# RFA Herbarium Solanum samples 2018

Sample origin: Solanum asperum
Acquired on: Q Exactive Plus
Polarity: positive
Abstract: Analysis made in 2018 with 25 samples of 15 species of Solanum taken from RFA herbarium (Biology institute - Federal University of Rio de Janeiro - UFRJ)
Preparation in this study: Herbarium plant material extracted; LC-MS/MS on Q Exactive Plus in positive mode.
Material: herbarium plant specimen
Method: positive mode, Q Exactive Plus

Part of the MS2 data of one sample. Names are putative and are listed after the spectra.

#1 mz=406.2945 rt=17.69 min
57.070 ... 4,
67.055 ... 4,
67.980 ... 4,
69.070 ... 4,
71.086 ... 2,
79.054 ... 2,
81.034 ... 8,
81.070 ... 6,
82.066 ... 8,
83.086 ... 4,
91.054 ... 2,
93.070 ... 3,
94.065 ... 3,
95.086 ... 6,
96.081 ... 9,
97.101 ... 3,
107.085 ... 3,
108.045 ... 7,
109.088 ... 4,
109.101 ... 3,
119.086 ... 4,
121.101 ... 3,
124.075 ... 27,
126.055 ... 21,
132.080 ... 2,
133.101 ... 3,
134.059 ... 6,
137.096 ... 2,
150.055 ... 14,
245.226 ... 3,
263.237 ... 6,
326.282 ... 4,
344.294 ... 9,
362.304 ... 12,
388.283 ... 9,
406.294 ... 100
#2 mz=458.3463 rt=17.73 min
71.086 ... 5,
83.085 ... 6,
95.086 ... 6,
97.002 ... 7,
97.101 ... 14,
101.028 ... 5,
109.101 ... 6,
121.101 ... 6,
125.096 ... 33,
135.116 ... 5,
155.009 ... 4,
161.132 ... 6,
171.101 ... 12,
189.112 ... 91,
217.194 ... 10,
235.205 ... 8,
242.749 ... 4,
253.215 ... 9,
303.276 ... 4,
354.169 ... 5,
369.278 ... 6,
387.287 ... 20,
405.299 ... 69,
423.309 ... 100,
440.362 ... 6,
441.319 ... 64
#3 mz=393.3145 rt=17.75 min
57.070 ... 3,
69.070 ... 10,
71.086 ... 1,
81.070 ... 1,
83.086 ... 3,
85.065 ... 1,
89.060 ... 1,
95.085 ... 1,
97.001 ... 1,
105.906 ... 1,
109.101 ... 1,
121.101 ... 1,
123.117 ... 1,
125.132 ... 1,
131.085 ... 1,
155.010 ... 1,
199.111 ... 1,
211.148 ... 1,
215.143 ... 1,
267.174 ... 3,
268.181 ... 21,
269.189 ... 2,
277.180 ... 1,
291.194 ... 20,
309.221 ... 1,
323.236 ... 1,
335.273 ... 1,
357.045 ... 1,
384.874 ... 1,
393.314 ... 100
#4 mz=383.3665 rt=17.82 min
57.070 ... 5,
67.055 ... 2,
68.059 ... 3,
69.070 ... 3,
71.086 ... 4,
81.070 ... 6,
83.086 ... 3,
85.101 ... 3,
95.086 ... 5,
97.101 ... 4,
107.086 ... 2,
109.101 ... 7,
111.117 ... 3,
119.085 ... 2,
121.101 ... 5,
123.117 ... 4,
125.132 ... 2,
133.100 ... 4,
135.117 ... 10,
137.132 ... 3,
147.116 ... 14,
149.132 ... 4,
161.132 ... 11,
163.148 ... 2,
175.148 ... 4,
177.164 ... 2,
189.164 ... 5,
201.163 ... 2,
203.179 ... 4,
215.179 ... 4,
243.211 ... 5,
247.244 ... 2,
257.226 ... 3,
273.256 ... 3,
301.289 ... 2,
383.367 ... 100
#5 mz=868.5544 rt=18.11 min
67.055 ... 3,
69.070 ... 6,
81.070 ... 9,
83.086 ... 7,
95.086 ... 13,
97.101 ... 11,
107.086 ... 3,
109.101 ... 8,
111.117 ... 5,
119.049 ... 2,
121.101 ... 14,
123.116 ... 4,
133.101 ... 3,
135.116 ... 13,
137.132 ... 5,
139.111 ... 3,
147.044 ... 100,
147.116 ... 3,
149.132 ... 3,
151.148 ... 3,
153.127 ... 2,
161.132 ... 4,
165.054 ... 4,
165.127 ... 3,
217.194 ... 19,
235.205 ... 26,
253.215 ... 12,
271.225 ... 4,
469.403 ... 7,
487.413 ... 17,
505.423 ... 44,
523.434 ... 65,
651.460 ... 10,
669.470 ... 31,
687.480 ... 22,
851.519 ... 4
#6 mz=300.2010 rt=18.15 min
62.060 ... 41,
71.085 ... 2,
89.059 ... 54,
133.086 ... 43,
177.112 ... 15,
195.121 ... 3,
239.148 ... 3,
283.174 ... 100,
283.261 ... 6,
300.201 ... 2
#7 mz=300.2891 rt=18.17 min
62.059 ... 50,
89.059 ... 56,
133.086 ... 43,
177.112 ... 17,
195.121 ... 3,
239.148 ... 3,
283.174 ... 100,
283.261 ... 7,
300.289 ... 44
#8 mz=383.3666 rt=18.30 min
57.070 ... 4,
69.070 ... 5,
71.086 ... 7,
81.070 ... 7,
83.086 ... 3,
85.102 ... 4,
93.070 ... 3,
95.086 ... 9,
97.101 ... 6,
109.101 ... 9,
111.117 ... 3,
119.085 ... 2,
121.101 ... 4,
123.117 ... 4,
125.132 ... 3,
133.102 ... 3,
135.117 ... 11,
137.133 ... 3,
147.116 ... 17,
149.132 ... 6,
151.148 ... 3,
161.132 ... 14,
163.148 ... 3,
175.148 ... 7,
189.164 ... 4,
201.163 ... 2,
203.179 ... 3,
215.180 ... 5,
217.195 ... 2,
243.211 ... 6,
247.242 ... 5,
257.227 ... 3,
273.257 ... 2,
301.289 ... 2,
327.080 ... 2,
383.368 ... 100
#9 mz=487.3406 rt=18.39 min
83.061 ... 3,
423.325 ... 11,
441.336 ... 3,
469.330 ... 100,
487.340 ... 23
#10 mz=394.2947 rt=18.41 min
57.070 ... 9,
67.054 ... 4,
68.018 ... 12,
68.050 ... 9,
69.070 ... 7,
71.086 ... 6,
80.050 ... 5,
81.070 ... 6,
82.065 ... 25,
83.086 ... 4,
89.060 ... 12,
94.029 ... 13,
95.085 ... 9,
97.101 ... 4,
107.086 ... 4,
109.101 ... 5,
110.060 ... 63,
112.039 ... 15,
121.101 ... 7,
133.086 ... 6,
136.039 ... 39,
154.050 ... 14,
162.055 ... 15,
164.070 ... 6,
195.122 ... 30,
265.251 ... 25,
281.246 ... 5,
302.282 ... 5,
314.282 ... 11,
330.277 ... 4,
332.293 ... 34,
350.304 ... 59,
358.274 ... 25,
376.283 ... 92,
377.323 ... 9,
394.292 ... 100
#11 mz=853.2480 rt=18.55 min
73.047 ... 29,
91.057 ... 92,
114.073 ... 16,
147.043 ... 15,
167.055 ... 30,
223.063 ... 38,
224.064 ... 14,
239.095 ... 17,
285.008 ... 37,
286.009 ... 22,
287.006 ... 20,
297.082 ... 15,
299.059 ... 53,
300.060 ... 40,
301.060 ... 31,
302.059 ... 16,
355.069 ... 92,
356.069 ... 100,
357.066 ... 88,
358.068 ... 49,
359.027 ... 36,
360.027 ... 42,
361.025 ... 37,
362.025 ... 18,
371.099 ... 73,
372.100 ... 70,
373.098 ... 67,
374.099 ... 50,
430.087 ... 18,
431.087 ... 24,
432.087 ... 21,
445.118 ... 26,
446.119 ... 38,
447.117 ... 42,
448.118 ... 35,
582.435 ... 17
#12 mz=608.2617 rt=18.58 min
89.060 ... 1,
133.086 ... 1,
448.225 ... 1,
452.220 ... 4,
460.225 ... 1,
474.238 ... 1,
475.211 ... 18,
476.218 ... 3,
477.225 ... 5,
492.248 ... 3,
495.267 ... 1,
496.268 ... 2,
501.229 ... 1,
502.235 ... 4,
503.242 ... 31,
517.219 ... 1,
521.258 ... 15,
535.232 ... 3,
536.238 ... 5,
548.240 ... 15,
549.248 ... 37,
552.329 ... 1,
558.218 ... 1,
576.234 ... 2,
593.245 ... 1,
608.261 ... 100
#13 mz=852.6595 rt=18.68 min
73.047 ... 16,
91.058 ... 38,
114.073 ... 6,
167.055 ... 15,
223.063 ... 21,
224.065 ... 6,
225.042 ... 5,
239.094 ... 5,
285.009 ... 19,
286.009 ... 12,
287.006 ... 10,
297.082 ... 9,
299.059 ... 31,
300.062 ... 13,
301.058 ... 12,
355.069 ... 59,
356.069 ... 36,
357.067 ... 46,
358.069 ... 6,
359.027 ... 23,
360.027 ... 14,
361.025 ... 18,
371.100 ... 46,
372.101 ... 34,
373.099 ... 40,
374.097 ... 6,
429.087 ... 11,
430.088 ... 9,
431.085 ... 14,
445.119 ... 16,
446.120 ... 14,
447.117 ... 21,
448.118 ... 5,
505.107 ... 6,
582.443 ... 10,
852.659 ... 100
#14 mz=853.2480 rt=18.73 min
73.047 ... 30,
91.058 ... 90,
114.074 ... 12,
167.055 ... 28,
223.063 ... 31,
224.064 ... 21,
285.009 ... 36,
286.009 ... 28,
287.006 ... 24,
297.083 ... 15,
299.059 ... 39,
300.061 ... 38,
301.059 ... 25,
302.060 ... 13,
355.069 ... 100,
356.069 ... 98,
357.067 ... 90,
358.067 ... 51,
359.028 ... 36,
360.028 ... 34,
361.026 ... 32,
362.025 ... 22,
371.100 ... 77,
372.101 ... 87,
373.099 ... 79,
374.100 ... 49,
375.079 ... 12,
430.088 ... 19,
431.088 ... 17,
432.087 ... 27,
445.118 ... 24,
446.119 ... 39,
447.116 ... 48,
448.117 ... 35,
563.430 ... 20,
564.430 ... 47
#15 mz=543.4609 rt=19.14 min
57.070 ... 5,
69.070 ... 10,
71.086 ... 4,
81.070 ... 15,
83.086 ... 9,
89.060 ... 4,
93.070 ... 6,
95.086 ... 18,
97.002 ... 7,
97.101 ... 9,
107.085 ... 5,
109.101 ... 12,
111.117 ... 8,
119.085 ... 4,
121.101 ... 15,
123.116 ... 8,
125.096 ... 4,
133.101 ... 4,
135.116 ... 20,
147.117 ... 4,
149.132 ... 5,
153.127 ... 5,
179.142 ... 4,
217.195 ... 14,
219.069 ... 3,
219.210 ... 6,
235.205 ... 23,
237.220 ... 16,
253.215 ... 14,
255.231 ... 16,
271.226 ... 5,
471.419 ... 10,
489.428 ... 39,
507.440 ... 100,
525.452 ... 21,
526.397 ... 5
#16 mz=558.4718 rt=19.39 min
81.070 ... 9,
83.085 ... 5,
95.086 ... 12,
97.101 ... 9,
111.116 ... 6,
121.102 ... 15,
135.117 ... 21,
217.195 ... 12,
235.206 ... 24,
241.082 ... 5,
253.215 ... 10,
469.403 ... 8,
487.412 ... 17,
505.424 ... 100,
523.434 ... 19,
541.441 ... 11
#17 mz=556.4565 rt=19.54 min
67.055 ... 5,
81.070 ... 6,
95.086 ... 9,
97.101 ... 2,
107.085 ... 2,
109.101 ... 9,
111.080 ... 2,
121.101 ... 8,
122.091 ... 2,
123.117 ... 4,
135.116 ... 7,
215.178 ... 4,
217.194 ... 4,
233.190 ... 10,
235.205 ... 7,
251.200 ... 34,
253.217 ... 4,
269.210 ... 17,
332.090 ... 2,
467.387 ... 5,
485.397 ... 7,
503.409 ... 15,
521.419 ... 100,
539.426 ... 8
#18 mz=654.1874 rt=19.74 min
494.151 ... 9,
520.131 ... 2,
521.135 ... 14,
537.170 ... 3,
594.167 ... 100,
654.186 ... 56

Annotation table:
1 (406.2945): Ion formula C24H40NO4+; adduct and structure open.
Peak formulas, by exact mass: m/z 406.294 precursor; m/z 362.304 C23H40NO2+ (CO2 lost); m/z 344.294 C23H38NO+ (CH2O3 lost); m/z 263.237 C18H31O+; m/z 245.226 C18H29+; m/z 150.055 C8H8NO2+; m/z 137.096 C9H13O+; m/z 134.059 C8H8NO+; m/z 133.101 C10H13+; m/z 132.080 C9H10N+; m/z 126.055 C6H8NO2+; m/z 124.075 C7H10NO+; m/z 121.101 C9H13+; m/z 119.086 C9H11+; m/z 109.101 C8H13+; m/z 108.045 C6H6NO+; m/z 107.085 C8H11+; m/z 97.101 C7H13+; m/z 96.081 C6H10N+; m/z 95.086 C7H11+; m/z 94.065 C6H8N+; m/z 93.070 C7H9+; m/z 91.054 C7H7+; m/z 83.086 C6H11+; m/z 82.066 C5H8N+; m/z 81.070 C6H9+; m/z 81.034 C5H5O+; m/z 79.054 C6H7+; m/z 71.086 C5H11+; m/z 69.070 C5H9+; m/z 67.055 C5H7+; m/z 57.070 C4H9+
2 (458.3463): Ion C25H48NO6+, likely [M+NH4]+ of C25H44O6; structure open.
Peak formulas, by exact mass: m/z 423.309 C25H43O5+ (H2O + NH3 lost); m/z 405.299 C25H41O4+ (2 H2O + NH3 lost); m/z 369.278 C25H37O2+ (H11NO4 lost); m/z 253.215 C16H29O2+; m/z 235.205 C16H27O+; m/z 217.194 C16H25+; m/z 189.112 C9H17O4+; m/z 171.101 C9H15O3+; m/z 161.132 C12H17+; m/z 135.116 C10H15+; m/z 125.096 C8H13O+; m/z 121.101 C9H13+; m/z 109.101 C8H13+; m/z 97.101 C7H13+; m/z 95.086 C7H11+; m/z 83.085 C6H11+; m/z 71.086 C5H11+
3 (393.3145): Ion formula C28H41O+; adduct and structure open. Class: Steroids and steroid derivatives.
Peak formulas, by exact mass: m/z 393.314 precursor; m/z 269.189 C19H25O+; m/z 268.181 C19H24O+•; m/z 267.174 C19H23O+; m/z 215.143 C15H19O+; m/z 199.111 C14H15O+; m/z 125.132 C9H17+; m/z 109.101 C8H13+; m/z 85.065 C5H9O+; m/z 83.086 C6H11+; m/z 81.070 C6H9+; m/z 69.070 C5H9+; m/z 57.070 C4H9+
Chance of each structure for C28H40O [M+H]+: CC(C)C(C)C=CC(C)C1CC=C2C3=C(CCC21C)C1(C)CCC(=O)C=C1CC3 (in silico) 10%; other 90%
4 (383.3665): Ion formula C28H47+; adduct and structure open. Class: Steroids and steroid derivatives.
Peak formulas, by exact mass: m/z 383.367 precursor; m/z 301.289 C22H37+ (C6H10 lost); m/z 257.226 C19H29+; m/z 243.211 C18H27+; m/z 215.179 C16H23+; m/z 203.179 C15H23+; m/z 201.163 C15H21+; m/z 189.164 C14H21+; m/z 177.164 C13H21+; m/z 175.148 C13H19+; m/z 163.148 C12H19+; m/z 161.132 C12H17+; m/z 149.132 C11H17+; m/z 147.116 C11H15+; m/z 137.132 C10H17+; m/z 135.117 C10H15+; m/z 133.100 C10H13+; m/z 125.132 C9H17+; m/z 123.117 C9H15+; m/z 121.101 C9H13+; m/z 119.085 C9H11+; m/z 111.117 C8H15+; m/z 109.101 C8H13+; m/z 107.086 C8H11+; m/z 97.101 C7H13+; m/z 95.086 C7H11+; m/z 85.101 C6H13+; m/z 83.086 C6H11+; m/z 81.070 C6H9+; m/z 71.086 C5H11+; m/z 69.070 C5H9+; m/z 67.055 C5H7+; m/z 57.070 C4H9+
Chance of each structure: Campesterol, CC(C)C(C)CCC(C)C1CCC2C3CC=C4CC(O)CCC4(C)C3CCC12C as [M+H-H2O]+ 26%; 6alpha-hydroxycampestanol, CC(C)C(C)CCC(C)C1CCC2C3CC(O)C4CC(O)CCC4(C)C3CCC12C as [M+H-2H2O]+ 4%; other 70%
5 (868.5544): Ion C50H78NO11+, likely [M+NH4]+ of C50H74O11; structure open.
Peak formulas, by exact mass: m/z 687.480 C41H67O8+; m/z 669.470 C41H65O7+; m/z 651.460 C41H63O6+; m/z 523.434 C32H59O5+; m/z 505.423 C32H57O4+; m/z 487.413 C32H55O3+; m/z 469.403 C32H53O2+; m/z 253.215 C16H29O2+; m/z 235.205 C16H27O+; m/z 217.194 C16H25+; m/z 147.044 C9H7O2+; m/z 137.132 C10H17+; m/z 135.116 C10H15+; m/z 123.116 C9H15+; m/z 121.101 C9H13+; m/z 111.117 C8H15+; m/z 109.101 C8H13+; m/z 97.101 C7H13+; m/z 95.086 C7H11+; m/z 83.086 C6H11+; m/z 81.070 C6H9+; m/z 69.070 C5H9+
6 (300.2010): Ion formula C12H30NO7+; adduct and structure open.
Peak formulas, by exact mass: m/z 300.201 precursor; m/z 283.174 C12H27O7+ (NH3 lost); m/z 133.086 C6H13O3+; m/z 89.059 C4H9O2+
7 (300.2891): N-acylethanolamine; NAE 16:0; C18H37NO2; [M+H]+.
Peak formulas, by exact mass: m/z 300.289 precursor; m/z 62.059 C2H8NO+
8 (383.3666): Ion formula C28H47+; adduct and structure open. Class: Steroids and steroid derivatives.
Peak formulas, by exact mass: m/z 383.368 precursor; m/z 301.289 C22H37+ (C6H10 lost); m/z 273.257 C20H33+; m/z 257.227 C19H29+; m/z 247.242 C18H31+; m/z 243.211 C18H27+; m/z 217.195 C16H25+; m/z 215.180 C16H23+; m/z 203.179 C15H23+; m/z 201.163 C15H21+; m/z 189.164 C14H21+; m/z 175.148 C13H19+; m/z 163.148 C12H19+; m/z 161.132 C12H17+; m/z 151.148 C11H19+; m/z 149.132 C11H17+; m/z 147.116 C11H15+; m/z 137.133 C10H17+; m/z 135.117 C10H15+; m/z 133.102 C10H13+; m/z 125.132 C9H17+; m/z 123.117 C9H15+; m/z 121.101 C9H13+; m/z 119.085 C9H11+; m/z 111.117 C8H15+; m/z 109.101 C8H13+; m/z 97.101 C7H13+; m/z 95.086 C7H11+; m/z 93.070 C7H9+; m/z 85.102 C6H13+; m/z 83.086 C6H11+; m/z 81.070 C6H9+; m/z 71.086 C5H11+; m/z 69.070 C5H9+; m/z 57.070 C4H9+
Chance of each structure: Campesterol, CC(C)C(C)CCC(C)C1CCC2C3CC=C4CC(O)CCC4(C)C3CCC12C as [M+H-H2O]+ 26%; 6alpha-hydroxycampestanol, CC(C)C(C)CCC(C)C1CCC2C3CC(O)C4CC(O)CCC4(C)C3CCC12C as [M+H-2H2O]+ 4%; other 70%
9 (487.3406): Ion formula C30H47O5+; adduct and structure open.
Peak formulas, by exact mass: m/z 487.340 precursor; m/z 469.330 C30H45O4+ (H2O lost); m/z 423.325 C29H43O2+ (CH2O2 + H2O lost)
10 (394.2947): Unknown.
11 (853.2480): No confident match or formula.
12 (608.2617): No confident match or formula.
13 (852.6595): Unknown.
14 (853.2480): Unassigned.
15 (543.4609): Ion C32H63O6+, likely [M+H]+ of C32H62O6; structure open.
Peak formulas, by exact mass: m/z 525.452 C32H61O5+ (H2O lost); m/z 507.440 C32H59O4+ (2 H2O lost); m/z 471.419 C32H55O2+ (H8O4 lost); m/z 271.226 C16H31O3+; m/z 255.231 C16H31O2+; m/z 237.220 C16H29O+; m/z 235.205 C16H27O+; m/z 219.210 C16H27+; m/z 217.195 C16H25+; m/z 153.127 C10H17O+; m/z 149.132 C11H17+; m/z 135.116 C10H15+; m/z 133.101 C10H13+; m/z 125.096 C8H13O+; m/z 123.116 C9H15+; m/z 121.101 C9H13+; m/z 111.117 C8H15+; m/z 109.101 C8H13+; m/z 107.085 C8H11+; m/z 97.101 C7H13+; m/z 95.086 C7H11+; m/z 93.070 C7H9+; m/z 83.086 C6H11+; m/z 81.070 C6H9+; m/z 69.070 C5H9+; m/z 57.070 C4H9+
16 (558.4718): Ion C32H64NO6+, likely [M+NH4]+ of C32H60O6; structure open.
Peak formulas, by exact mass: m/z 523.434 C32H59O5+ (H2O + NH3 lost); m/z 505.424 C32H57O4+ (2 H2O + NH3 lost); m/z 469.403 C32H53O2+ (H11NO4 lost); m/z 253.215 C16H29O2+; m/z 235.206 C16H27O+; m/z 217.195 C16H25+; m/z 135.117 C10H15+; m/z 121.102 C9H13+; m/z 111.116 C8H15+; m/z 97.101 C7H13+; m/z 95.086 C7H11+; m/z 83.085 C6H11+; m/z 81.070 C6H9+
Chance of each structure for C32H60O6 [M+NH4]+: Malyngolide dimer, CCCCCCCCCC1(CO)CCC(C)C(=O)OC(CO)(CCCCCCCCC)CCC(C)C(=O)O1 15%; other 85%
17 (556.4565): Ion C32H62NO6+, likely [M+NH4]+ of C32H58O6; structure open.
Peak formulas, by exact mass: m/z 521.419 C32H57O5+ (H2O + NH3 lost); m/z 503.409 C32H55O4+ (2 H2O + NH3 lost); m/z 485.397 C32H53O3+ (H9NO3 lost); m/z 467.387 C32H51O2+ (H11NO4 lost); m/z 269.210 C16H29O3+; m/z 253.217 C16H29O2+; m/z 251.200 C16H27O2+; m/z 235.205 C16H27O+; m/z 233.190 C16H25O+; m/z 215.178 C16H23+; m/z 135.116 C10H15+; m/z 121.101 C9H13+; m/z 109.101 C8H13+; m/z 95.086 C7H11+; m/z 81.070 C6H9+; m/z 67.055 C5H7+
18 (654.1874): No confident match or formula.
